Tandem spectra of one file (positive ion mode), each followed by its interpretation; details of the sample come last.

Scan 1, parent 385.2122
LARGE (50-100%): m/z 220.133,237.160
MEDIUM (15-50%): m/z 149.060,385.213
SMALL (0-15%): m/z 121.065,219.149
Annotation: Ion formula C22H29N2O4+; adduct and structure open. Retention 3.9 min.
Peak formulas, by exact mass: 385.213: C22H29N2O4+ precursor | 237.160: C13H21N2O2+ (loss of C9H8O2) | 220.133: C13H18NO2+ (loss of C9H11NO2) | 219.149: C13H19N2O+ (loss of C9H10O3) | 149.060: C9H9O2+ | 121.065: C8H9O+

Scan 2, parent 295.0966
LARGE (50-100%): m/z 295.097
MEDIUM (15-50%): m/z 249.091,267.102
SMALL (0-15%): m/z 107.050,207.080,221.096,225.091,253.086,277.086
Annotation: Ion formula C18H15O4+; adduct and structure open. Retention 3.9 min.
Peak formulas, by exact mass: 295.097: C18H15O4+ precursor | 277.086: C18H13O3+ (loss of H2O) | 267.102: C17H15O3+ (loss of CO) | 249.091: C17H13O2+ (loss of CH2O2) | 225.091: C15H13O2+ (loss of C3H2O2) | 221.096: C16H13O+ (loss of C2H2O3) | 207.080: C15H11O+ (loss of C3H4O3)

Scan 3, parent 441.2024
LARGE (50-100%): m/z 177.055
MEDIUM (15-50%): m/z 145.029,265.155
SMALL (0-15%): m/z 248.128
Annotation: Tentative: Diferuloyl putrescine (C24H28N2O6, [M+H]+), COc1cc(C=CC(=O)NCCCCNC(=O)C=Cc2ccc(O)c(OC)c2)ccc1O, or a close isomer. Retention 4.3 min.
Peak formulas, by exact mass: 265.155: C14H21N2O3+ (loss of C10H8O3) | 248.128: C14H18NO3+ (loss of C10H11NO3) | 177.055: C10H9O3+ | 145.029: C9H5O2+

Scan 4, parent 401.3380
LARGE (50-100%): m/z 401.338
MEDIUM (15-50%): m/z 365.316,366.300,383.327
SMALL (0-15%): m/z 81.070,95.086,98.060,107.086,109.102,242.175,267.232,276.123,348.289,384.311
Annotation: Likely formula C22H44N2O4 ([M+H]+, ion C22H45N2O4+). Retention 4.3 min.
Peak formulas, by exact mass: 401.338: C22H45N2O4+ precursor | 384.311: C22H42NO4+ (loss of NH3) | 383.327: C22H43N2O3+ (loss of H2O) | 366.300: C22H40NO3+ (loss of H2O + NH3) | 365.316: C22H41N2O2+ (loss of 2 H2O) | 348.289: C22H38NO2+ (loss of 2 H2O + NH3) | 267.232: C17H31O2+ (loss of C5H14N2O2) | 109.102: C8H13+ | 107.086: C8H11+ | 98.060: C5H8NO+ | 95.086: C7H11+ | 81.070: C6H9+

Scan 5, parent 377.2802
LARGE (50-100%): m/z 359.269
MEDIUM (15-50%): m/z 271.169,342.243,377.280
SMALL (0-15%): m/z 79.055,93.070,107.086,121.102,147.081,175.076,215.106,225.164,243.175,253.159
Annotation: Likely formula C22H36N2O3 ([M+H]+, ion C22H37N2O3+). Retention 4.3 min.
Peak formulas, by exact mass: 377.280: C22H37N2O3+ precursor | 359.269: C22H35N2O2+ (loss of H2O) | 342.243: C22H32NO2+ (loss of H2O + NH3) | 243.175: C17H23O+ (loss of C5H14N2O2) | 175.076: C11H11O2+ | 147.081: C10H11O+ | 107.086: C8H11+ | 93.070: C7H9+ | 79.055: C6H7+

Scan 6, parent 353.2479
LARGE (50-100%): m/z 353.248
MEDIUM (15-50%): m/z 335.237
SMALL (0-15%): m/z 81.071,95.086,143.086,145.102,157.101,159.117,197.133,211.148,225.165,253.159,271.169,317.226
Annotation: Ion formula C24H33O2+; adduct and structure open. Possibly formed in the source. Retention 4.4 min.
Peak formulas, by exact mass: 353.248: C24H33O2+ precursor | 335.237: C24H31O+ (loss of H2O) | 317.226: C24H29+ (loss of 2 H2O) | 271.169: C18H23O2+ (loss of C6H10) | 253.159: C18H21O+ (loss of C6H12O) | 225.165: C17H21+ (loss of C7H12O2) | 211.148: C16H19+ (loss of C8H14O2) | 197.133: C15H17+ (loss of C9H16O2) | 159.117: C12H15+ (loss of C12H18O2) | 157.101: C12H13+ (loss of C12H20O2) | 145.102: C11H13+ | 143.086: C11H11+ | 95.086: C7H11+ | 81.071: C6H9+

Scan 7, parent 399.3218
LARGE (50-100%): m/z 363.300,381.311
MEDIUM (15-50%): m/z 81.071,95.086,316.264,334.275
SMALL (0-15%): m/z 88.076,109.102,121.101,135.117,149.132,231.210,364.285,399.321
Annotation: Likely formula C22H42N2O4 ([M+H]+, ion C22H43N2O4+). Retention 4.5 min.
Peak formulas, by exact mass: 399.321: C22H43N2O4+ precursor | 381.311: C22H41N2O3+ (loss of H2O) | 364.285: C22H38NO3+ (loss of H2O + NH3) | 363.300: C22H39N2O2+ (loss of 2 H2O) | 334.275: C21H36NO2+ (loss of CH7NO2) | 316.264: C21H34NO+ (loss of CH9NO3) | 149.132: C11H17+ | 135.117: C10H15+ | 109.102: C8H13+ | 95.086: C7H11+ | 88.076: C4H10NO+ | 81.071: C6H9+

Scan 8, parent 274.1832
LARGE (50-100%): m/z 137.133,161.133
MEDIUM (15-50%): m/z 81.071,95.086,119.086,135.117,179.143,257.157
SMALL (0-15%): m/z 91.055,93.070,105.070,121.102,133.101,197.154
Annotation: Ion formula C14H28NO2S+; adduct and structure open. Retention 4.5 min.
Peak formulas, by exact mass: 257.157: C14H25O2S+ (loss of NH3) | 197.154: C12H21O2+ (loss of C2H7NS) | 179.143: C12H19O+ (loss of C2H9NOS) | 161.133: C12H17+ (loss of C2H11NO2S) | 137.133: C10H17+ (loss of C4H11NO2S) | 135.117: C10H15+ (loss of C4H13NO2S) | 133.101: C10H13+ (loss of C4H15NO2S) | 119.086: C9H11+ (loss of C5H17NO2S) | 105.070: C8H9+ (loss of C6H19NO2S) | 95.086: C7H11+ (loss of C7H17NO2S) | 93.070: C7H9+ (loss of C7H19NO2S) | 91.055: C7H7+ (loss of C7H21NO2S) | 81.071: C6H9+ (loss of C8H19NO2S)

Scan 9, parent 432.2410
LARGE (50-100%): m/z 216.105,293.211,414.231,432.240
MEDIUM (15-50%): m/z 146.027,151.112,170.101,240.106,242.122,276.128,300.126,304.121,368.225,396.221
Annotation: Likely formula C21H37NO6S ([M+H]+, ion C21H38NO6S+). Retention 4.5 min.
Peak formulas, by exact mass: 432.240: C21H38NO6S+ precursor | 414.231: C21H36NO5S+ (loss of H2O) | 396.221: C21H34NO4S+ (loss of 2 H2O) | 300.126: C14H22NO4S+ (loss of C7H16O2) | 293.211: C18H29O3+ (loss of C3H9NO3S) | 276.128: C12H22NO4S+ (loss of C9H16O2) | 242.122: C12H20NO2S+ (loss of C9H18O4) | 240.106: C12H18NO2S+ (loss of C9H20O4) | 216.105: C10H18NO2S+ | 170.101: C9H16NS+ | 151.112: C10H15O+ | 146.027: C5H8NO2S+

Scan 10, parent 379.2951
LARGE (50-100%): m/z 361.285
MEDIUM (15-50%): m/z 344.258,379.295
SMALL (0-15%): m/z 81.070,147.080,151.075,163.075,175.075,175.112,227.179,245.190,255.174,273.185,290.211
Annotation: Ion formula C22H39N2O3+; adduct and structure open. Retention 4.5 min.
Peak formulas, by exact mass: 379.295: C22H39N2O3+ precursor | 361.285: C22H37N2O2+ (loss of H2O) | 344.258: C22H34NO2+ (loss of H2O + NH3) | 290.211: C18H28NO2+ (loss of C4H11NO) | 245.190: C17H25O+ (loss of C5H14N2O2) | 175.112: C12H15O+ | 175.075: C11H11O2+ | 163.075: C10H11O2+ | 151.075: C9H11O2+ | 147.080: C10H11O+ | 81.070: C6H9+

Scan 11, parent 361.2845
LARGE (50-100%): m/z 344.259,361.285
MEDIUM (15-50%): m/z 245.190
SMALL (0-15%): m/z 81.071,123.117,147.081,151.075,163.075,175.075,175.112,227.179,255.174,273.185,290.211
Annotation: Ion formula C22H37N2O2+; adduct and structure open. Retention 4.5 min.
Peak formulas, by exact mass: 361.285: C22H37N2O2+ precursor | 344.259: C22H34NO2+ (loss of NH3) | 290.211: C18H28NO2+ (loss of C4H9N) | 273.185: C18H25O2+ (loss of C4H12N2) | 245.190: C17H25O+ (loss of C5H12N2O) | 227.179: C17H23+ (loss of C5H14N2O2) | 175.112: C12H15O+ (loss of C10H22N2O) | 175.075: C11H11O2+ (loss of C11H26N2) | 163.075: C10H11O2+ (loss of C12H26N2) | 151.075: C9H11O2+ | 147.081: C10H11O+ | 123.117: C9H15+ | 81.071: C6H9+

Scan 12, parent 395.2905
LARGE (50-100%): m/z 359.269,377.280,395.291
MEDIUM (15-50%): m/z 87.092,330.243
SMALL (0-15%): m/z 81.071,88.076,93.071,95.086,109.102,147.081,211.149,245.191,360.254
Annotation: Likely formula C22H38N2O4 ([M+H]+, ion C22H39N2O4+). Retention 4.6 min.
Peak formulas, by exact mass: 395.291: C22H39N2O4+ precursor | 377.280: C22H37N2O3+ (loss of H2O) | 360.254: C22H34NO3+ (loss of H2O + NH3) | 359.269: C22H35N2O2+ (loss of 2 H2O) | 330.243: C21H32NO2+ (loss of CH7NO2) | 245.191: C17H25O+ (loss of C5H14N2O3) | 211.149: C16H19+ (loss of C6H20N2O4) | 147.081: C10H11O+ | 109.102: C8H13+ | 95.086: C7H11+ | 93.071: C7H9+ | 88.076: C4H10NO+ | 87.092: C4H11N2+ | 81.071: C6H9+

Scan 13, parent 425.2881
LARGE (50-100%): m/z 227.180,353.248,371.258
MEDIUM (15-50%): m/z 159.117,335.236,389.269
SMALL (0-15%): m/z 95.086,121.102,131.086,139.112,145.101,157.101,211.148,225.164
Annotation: Ion formula C24H41O6+; adduct and structure open. Retention 4.6 min.
Peak formulas, by exact mass: 389.269: C24H37O4+ (loss of 2 H2O) | 371.258: C24H35O3+ (loss of 3 H2O) | 353.248: C24H33O2+ (loss of H8O4) | 227.180: C17H23+ (loss of C7H18O6) | 225.164: C17H21+ | 211.148: C16H19+ | 159.117: C12H15+ | 157.101: C12H13+ | 145.101: C11H13+ | 139.112: C9H15O+ | 131.086: C10H11+ | 95.086: C7H11+

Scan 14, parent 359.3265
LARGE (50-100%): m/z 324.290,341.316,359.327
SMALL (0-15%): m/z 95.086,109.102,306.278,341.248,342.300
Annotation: Likely formula C20H42N2O3 ([M+H]+, ion C20H43N2O3+). Retention 4.6 min.
Possible structures for C20H42N2O3 [M+H]+ (probability): 0.08 NCCCCNC(=O)CCCCCCCCC(O)CCCCCCO (in silico) | 0.07 NCCCCNC(=O)CCCCCCCC(O)CCCCCCCO (in silico) | 0.85 not listed
Peak formulas, by exact mass: 359.327: C20H43N2O3+ precursor | 342.300: C20H40NO3+ (loss of NH3) | 341.316: C20H41N2O2+ (loss of H2O) | 324.290: C20H38NO2+ (loss of H2O + NH3) | 109.102: C8H13+ | 95.086: C7H11+

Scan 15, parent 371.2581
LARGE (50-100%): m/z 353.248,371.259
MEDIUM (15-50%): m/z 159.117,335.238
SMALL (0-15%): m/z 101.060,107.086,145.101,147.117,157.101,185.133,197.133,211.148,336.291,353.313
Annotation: Ion formula C24H35O3+; adduct and structure open. Possibly formed in the source. Retention 4.6 min.
Peak formulas, by exact mass: 371.259: C24H35O3+ precursor | 353.248: C24H33O2+ (loss of H2O) | 335.238: C24H31O+ (loss of 2 H2O) | 211.148: C16H19+ (loss of C8H16O3) | 197.133: C15H17+ (loss of C9H18O3) | 185.133: C14H17+ (loss of C10H18O3) | 159.117: C12H15+ | 157.101: C12H13+ | 147.117: C11H15+ | 145.101: C11H13+ | 107.086: C8H11+ | 101.060: C5H9O2+

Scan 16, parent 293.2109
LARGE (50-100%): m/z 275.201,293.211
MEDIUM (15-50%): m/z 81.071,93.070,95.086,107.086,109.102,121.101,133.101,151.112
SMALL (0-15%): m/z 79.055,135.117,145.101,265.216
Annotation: Ion formula C18H29O3+; adduct and structure open. Retention 4.7 min.
Peak formulas, by exact mass: 293.211: C18H29O3+ precursor | 275.201: C18H27O2+ (loss of H2O) | 151.112: C10H15O+ (loss of C8H14O2) | 145.101: C11H13+ (loss of C7H16O3) | 135.117: C10H15+ (loss of C8H14O3) | 133.101: C10H13+ (loss of C8H16O3) | 109.102: C8H13+ (loss of C10H16O3) | 107.086: C8H11+ (loss of C10H18O3) | 95.086: C7H11+ (loss of C11H18O3) | 93.070: C7H9+ | 81.071: C6H9+ | 79.055: C6H7+

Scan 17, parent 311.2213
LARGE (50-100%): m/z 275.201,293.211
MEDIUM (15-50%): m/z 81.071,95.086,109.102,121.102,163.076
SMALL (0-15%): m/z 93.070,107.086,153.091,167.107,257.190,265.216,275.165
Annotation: Ion formula C18H31O4+; adduct and structure open. Retention 4.7 min.
Peak formulas, by exact mass: 293.211: C18H29O3+ (loss of H2O) | 275.201: C18H27O2+ (loss of 2 H2O) | 265.216: C17H29O2+ (loss of CH2O2) | 257.190: C18H25O+ (loss of 3 H2O) | 167.107: C10H15O2+ (loss of C8H16O2) | 163.076: C10H11O2+ (loss of C8H20O2) | 153.091: C9H13O2+ (loss of C9H18O2) | 109.102: C8H13+ | 107.086: C8H11+ | 95.086: C7H11+ | 93.070: C7H9+ | 81.071: C6H9+

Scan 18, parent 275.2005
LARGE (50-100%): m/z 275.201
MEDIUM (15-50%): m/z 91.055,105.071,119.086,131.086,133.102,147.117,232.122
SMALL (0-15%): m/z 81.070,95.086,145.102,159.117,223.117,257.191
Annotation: Ion formula C18H27O2+; adduct and structure open. Retention 4.7 min.
Peak formulas, by exact mass: 275.201: C18H27O2+ precursor | 257.191: C18H25O+ (loss of H2O) | 159.117: C12H15+ (loss of C6H12O2) | 147.117: C11H15+ (loss of C7H12O2) | 145.102: C11H13+ (loss of C7H14O2) | 133.102: C10H13+ (loss of C8H14O2) | 131.086: C10H11+ (loss of C8H16O2) | 119.086: C9H11+ (loss of C9H16O2) | 105.071: C8H9+ (loss of C10H18O2) | 95.086: C7H11+ (loss of C11H16O2) | 91.055: C7H7+ (loss of C11H20O2) | 81.070: C6H9+ (loss of C12H18O2)

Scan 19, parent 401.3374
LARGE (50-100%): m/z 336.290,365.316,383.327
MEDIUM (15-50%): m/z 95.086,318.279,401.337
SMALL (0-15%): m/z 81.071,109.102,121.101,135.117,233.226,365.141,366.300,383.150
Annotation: Ion formula C22H45N2O4+; adduct and structure open. Retention 4.7 min.
Peak formulas, by exact mass: 401.337: C22H45N2O4+ precursor | 383.327: C22H43N2O3+ (loss of H2O) | 366.300: C22H40NO3+ (loss of H2O + NH3) | 365.316: C22H41N2O2+ (loss of 2 H2O) | 336.290: C21H38NO2+ (loss of CH7NO2) | 318.279: C21H36NO+ (loss of CH9NO3) | 135.117: C10H15+ | 109.102: C8H13+ | 95.086: C7H11+ | 81.071: C6H9+

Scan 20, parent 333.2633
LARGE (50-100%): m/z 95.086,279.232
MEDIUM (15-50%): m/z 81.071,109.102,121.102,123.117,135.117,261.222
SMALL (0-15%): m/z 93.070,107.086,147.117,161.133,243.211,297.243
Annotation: Likely formula C18H36O5 ([M+H]+, ion C18H37O5+). Class: Fatty Acyls. Retention 4.7 min.
Peak formulas, by exact mass: 297.243: C18H33O3+ (loss of 2 H2O) | 279.232: C18H31O2+ (loss of 3 H2O) | 261.222: C18H29O+ (loss of H8O4) | 243.211: C18H27+ (loss of H10O5) | 161.133: C12H17+ (loss of C6H20O5) | 147.117: C11H15+ (loss of C7H22O5) | 135.117: C10H15+ (loss of C8H22O5) | 123.117: C9H15+ | 109.102: C8H13+ | 107.086: C8H11+ | 95.086: C7H11+ | 93.070: C7H9+ | 81.071: C6H9+

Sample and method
Sample origin: Mus musculus
Acquired on: Q Exactive
Preparation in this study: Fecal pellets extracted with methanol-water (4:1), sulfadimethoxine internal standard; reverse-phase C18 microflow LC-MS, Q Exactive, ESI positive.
Sample: material: feces; treatment: iron-deficient diet; health: healthy; time: day 0; diet phase: returned to normal diet; method: C18 reverse phase, ESI positive, Q Exactive, microflow; extract: methanol-water (4:1)
Data set: 09182020 Mouse diet study microflow
Keywords: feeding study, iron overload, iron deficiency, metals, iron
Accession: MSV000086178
